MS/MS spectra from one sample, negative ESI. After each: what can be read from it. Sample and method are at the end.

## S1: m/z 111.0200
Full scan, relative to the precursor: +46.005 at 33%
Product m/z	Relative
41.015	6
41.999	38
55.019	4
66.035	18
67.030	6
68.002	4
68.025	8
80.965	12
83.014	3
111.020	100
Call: Ion C4H3N2O2-, likely [M-H]- of C4H4N2O2; structure open. (p = 0.98). Retention 4.5 min. Energy setting: 30.
Possible structures for C4H4N2O2 [M-H]- (probability): Uracil, O=c1cc[nH]c(=O)[nH]1: 0.23; 5-methylimidazole-2,4-dione, CC1=NC(=O)NC1=O: 0.08; something else: 0.69
Assigned peaks: 41.999 = CNO- loss of C3H3NO; 55.019 = C3H3O- loss of CN2O; 67.030 = C3H3N2- loss of CO2; 111.020 = C4H3N2O2- (precursor)

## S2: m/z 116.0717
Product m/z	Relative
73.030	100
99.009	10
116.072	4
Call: Ion C5H10NO2-, likely [M-H]- of C5H11NO2; structure open. (p = 0.90). Retention 4.6 min. Energy setting: 30.
Assigned peaks: 73.030 = C3H5O2- loss of C2H5N; 116.072 = C5H10NO2- (precursor)

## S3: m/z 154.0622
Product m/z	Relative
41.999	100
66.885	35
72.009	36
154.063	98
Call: Composition C6H8N3O2-; not identified further. (p = 1.00). Retention 4.5 min. Energy setting: 30.
Assigned peaks: 41.999 = CNO-; 72.009 = C2H2NO2- loss of C4H6N2; 154.063 = C6H8N3O2- (precursor)

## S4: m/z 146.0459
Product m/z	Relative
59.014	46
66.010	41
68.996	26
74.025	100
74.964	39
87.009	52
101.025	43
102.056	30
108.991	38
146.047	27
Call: Composition C5H8NO4-; not identified further. (p = 0.99). Retention 4.5 min. Energy setting: 30.
Assigned peaks: 59.014 = C2H3O2- loss of C3H5NO2; 74.025 = C2H4NO2- loss of C3H4O2; 87.009 = C3H3O3- loss of C2H5NO; 101.025 = C4H5O3- loss of CH3NO; 102.056 = C4H8NO2- loss of CO2; 146.047 = C5H8NO4- (precursor)

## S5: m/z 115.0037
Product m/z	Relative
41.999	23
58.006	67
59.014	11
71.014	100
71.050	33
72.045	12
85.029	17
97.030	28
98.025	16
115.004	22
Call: Composition C4H3O4-; not identified further. (p = 1.00). Retention 4.6 min. Energy setting: 30.
Assigned peaks: 59.014 = C2H3O2- loss of C2O2; 71.014 = C3H3O2- loss of CO2; 115.004 = C4H3O4- (precursor)

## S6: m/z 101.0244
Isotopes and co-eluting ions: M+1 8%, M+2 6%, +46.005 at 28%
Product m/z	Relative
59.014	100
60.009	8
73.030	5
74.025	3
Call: Ion C4H5O3-, likely [M-H]- of C4H6O3; structure open. (p = 0.95). Retention 4.5 min. Energy setting: 30.
Possible structures for C4H6O3 [M-H]- (probability): Acetic anhydride, CC(=O)OC(C)=O: 0.20; 3,4-dihydroxybut-3-en-2-one, CC(=O)C(O)=CO: 0.17; Methyl pyruvate, COC(=O)C(C)=O: 0.04; something else: 0.59
Assigned peaks: 59.014 = C2H3O2- loss of C2H2O; 73.030 = C3H5O2- loss of CO

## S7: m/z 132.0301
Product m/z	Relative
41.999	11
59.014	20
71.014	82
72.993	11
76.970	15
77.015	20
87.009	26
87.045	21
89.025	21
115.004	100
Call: Composition C4H6NO4-; not identified further. (p = 1.00). Retention 4.5 min. Energy setting: 30.
Assigned peaks: 41.999 = CNO- loss of C3H6O3; 59.014 = C2H3O2- loss of C2H3NO2; 71.014 = C3H3O2- loss of CH3NO2; 72.993 = C2HO3- loss of C2H5NO; 87.009 = C3H3O3- loss of CH3NO; 89.025 = C3H5O3- loss of HNCO; 115.004 = C4H3O4- loss of NH3

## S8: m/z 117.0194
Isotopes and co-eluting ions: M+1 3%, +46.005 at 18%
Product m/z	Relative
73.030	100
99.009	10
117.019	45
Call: Composition C4H5O4-; not identified further. (p = 1.00). Retention 4.6 min. Energy setting: 30.
Assigned peaks: 73.030 = C3H5O2- loss of CO2; 99.009 = C4H3O3- loss of H2O; 117.019 = C4H5O4- (precursor)

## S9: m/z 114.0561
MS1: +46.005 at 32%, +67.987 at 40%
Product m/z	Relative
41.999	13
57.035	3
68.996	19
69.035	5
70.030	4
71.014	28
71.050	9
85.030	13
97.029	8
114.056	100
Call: Composition C5H8NO2-; not identified further. (p = 1.00). Retention 4.6 min. Energy setting: 30.
Assigned peaks: 41.999 = CNO- loss of C4H8O; 57.035 = C3H5O- loss of C2H3NO; 69.035 = C4H5O- loss of CH3NO; 70.030 = C3H4NO- loss of C2H4O; 71.014 = C3H3O2- loss of C2H5N; 71.050 = C4H7O- loss of HNCO; 85.030 = C4H5O2- loss of CH3N; 97.029 = C5H5O2- loss of NH3; 114.056 = C5H8NO2- (precursor)

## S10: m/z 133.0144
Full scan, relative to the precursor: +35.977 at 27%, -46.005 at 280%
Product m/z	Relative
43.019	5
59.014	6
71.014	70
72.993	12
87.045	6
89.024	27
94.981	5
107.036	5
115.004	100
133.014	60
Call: [M-H]-, C4H6O5, O=C(O)CC(O)C(=O)O, Malic acid [level 2]. Retention 4.6 min. Energy setting: 30.
Assigned peaks: 43.019 = C2H3O- loss of C2H2O4; 59.014 = C2H3O2- acetate or sugar cross-ring ion; 71.014 = C3H3O2- loss of CH2O3; 72.993 = C2HO3- loss of C2H4O2; 89.024 = C3H5O3- loss of CO2; 115.004 = C4H3O4- loss of H2O; 133.014 = C4H5O5- (precursor)

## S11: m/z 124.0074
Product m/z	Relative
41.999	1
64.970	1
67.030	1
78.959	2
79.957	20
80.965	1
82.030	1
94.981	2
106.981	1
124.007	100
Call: Taurine, C2H7NO3S, [M-H]-, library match (level 2). SMILES NCCS(=O)(=O)O A positional isomer or stereoisomer could give the same spectrum. Retention 4.5 min. Energy setting: 30.
Assigned peaks: 64.970 = HO2S- loss of C2H5NO; 80.965 = HO3S- loss of C2H5N; 94.981 = CH3O3S- loss of CH3N; 106.981 = C2H3O3S- loss of NH3; 124.007 = C2H6NO3S- (precursor)

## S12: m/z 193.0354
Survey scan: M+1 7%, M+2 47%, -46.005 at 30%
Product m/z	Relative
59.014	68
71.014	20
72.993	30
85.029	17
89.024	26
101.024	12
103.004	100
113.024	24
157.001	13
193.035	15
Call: Composition C6H9O7-; not identified further. (p = 1.00). Retention 4.5 min. Energy setting: 30.
Assigned peaks: 59.014 = C2H3O2-; 71.014 = C3H3O2-; 72.993 = C2HO3-; 85.029 = C4H5O2-; 89.024 = C3H5O3-; 101.024 = C4H5O3- loss of C2H4O4; 103.004 = C3H3O4- loss of C3H6O3; 113.024 = C5H5O3- loss of CH4O4; 193.035 = C6H9O7- (precursor)

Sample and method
Mass spectrometer: Thermo Orbitrap Exploris 120
Preparation in this study: Cells scraped in cold 80% methanol, sonicated, dried under nitrogen, reconstituted; HILIC (BEH Amide) negative-mode Orbitrap Exploris 120, m/z 70-1050, MS2 HCD; pooled QC injected every 10 runs.
Run type: pooled QC
Sample metadata: material: Tumor cells; chromatography: HILIC; ACQUITY UPLC BEH Amide (150 x 2.1 mm, 1.7 μm)
Study: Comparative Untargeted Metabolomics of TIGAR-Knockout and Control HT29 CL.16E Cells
